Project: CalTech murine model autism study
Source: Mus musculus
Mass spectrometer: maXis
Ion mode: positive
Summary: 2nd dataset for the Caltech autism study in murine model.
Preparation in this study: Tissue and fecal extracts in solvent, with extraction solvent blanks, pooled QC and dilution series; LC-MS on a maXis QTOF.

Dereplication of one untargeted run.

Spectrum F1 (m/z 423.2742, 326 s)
405.262 100 C24H37O5+
423.275 82 C24H39O6+ precursor
341.248 36 C23H33O2+
406.270 26 C24H38O5+•
351.224 12
387.254 11
213.165 9
177.128 9
227.179 8 C17H23+
323.235 8 C23H31O+
369.243 8
119.088 8
173.132 7 C13H17+
359.254 7
Annotation: Composition C24H39O6+; not identified further.

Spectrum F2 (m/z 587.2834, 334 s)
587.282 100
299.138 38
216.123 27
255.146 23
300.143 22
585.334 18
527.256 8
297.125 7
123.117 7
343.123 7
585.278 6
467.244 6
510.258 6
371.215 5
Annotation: No confident match or formula.

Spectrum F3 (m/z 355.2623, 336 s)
355.263 100 C24H35O2+ precursor
159.117 15 C12H15+
145.102 8 C11H13+
199.148 7 C15H19+
239.178 6 C18H23+
107.084 6 C8H11+
247.166 6
147.117 6 C11H15+
227.176 5
337.253 5
119.085 5 C9H11+
213.164 4
185.134 4
261.181 4
Annotation: Composition C24H35O2+; not identified further. Class: Steroids and steroid derivatives. Possibly formed in the source.

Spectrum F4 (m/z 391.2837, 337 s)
355.260 100 C24H35O2+
373.272 86 C24H37O3+
356.270 34 C24H36O2+•
374.278 27 C24H38O3+•
391.282 16 C24H39O4+ precursor
147.114 14
155.068 14
213.165 14
159.117 12 C12H15+
337.252 12 C24H33O+
145.098 11
185.132 11 C14H17+
215.178 11 C16H23+
173.129 9
Annotation: Composition C24H39O4+; not identified further. Class: Steroids and steroid derivatives.

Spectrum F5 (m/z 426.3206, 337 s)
355.262 100 C24H35O2+
373.274 61 C24H37O3+
356.269 32 C24H36O2+•
426.321 31 C24H44NO5+ precursor
374.274 13
213.166 9
391.281 8 C24H39O4+
121.101 6 C9H13+
211.145 5
254.203 5
147.113 5
337.254 4
355.202 4
261.185 4
Annotation: cholic acid, CC(CCC(=O)O)C1CCC2C3C(O)CC4CC(O)CCC4(C)C3CC(O)C12C or a close isomer (C24H40O5, [M+NH4]+). Class: Steroids and steroid derivatives.
Ranked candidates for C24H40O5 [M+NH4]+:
44% cholic acid, CC(CCC(=O)O)C1CCC2C3C(O)CC4CC(O)CCC4(C)C3CC(O)C12C
10% Muricholic acid, CC(CCC(=O)O)C1CCC2C3C(O)C(O)C4CC(O)CCC4(C)C3CCC12C
7% CC(CCC(=O)O)C1C(O)CC2C3C(O)CC4CCCCC4(C)C3CC(O)C21C
5% CC(CCC(=O)O)C1CC(O)C2C3CCC4CC(O)CCC4(C)C3C(O)CC12C
4% 1,3,12-Trihydroxycholan-24-oic acid, CC(CCC(=O)O)C1CCC2C3CCC4CC(O)CC(O)C4(C)C3CC(O)C12C
30% something else
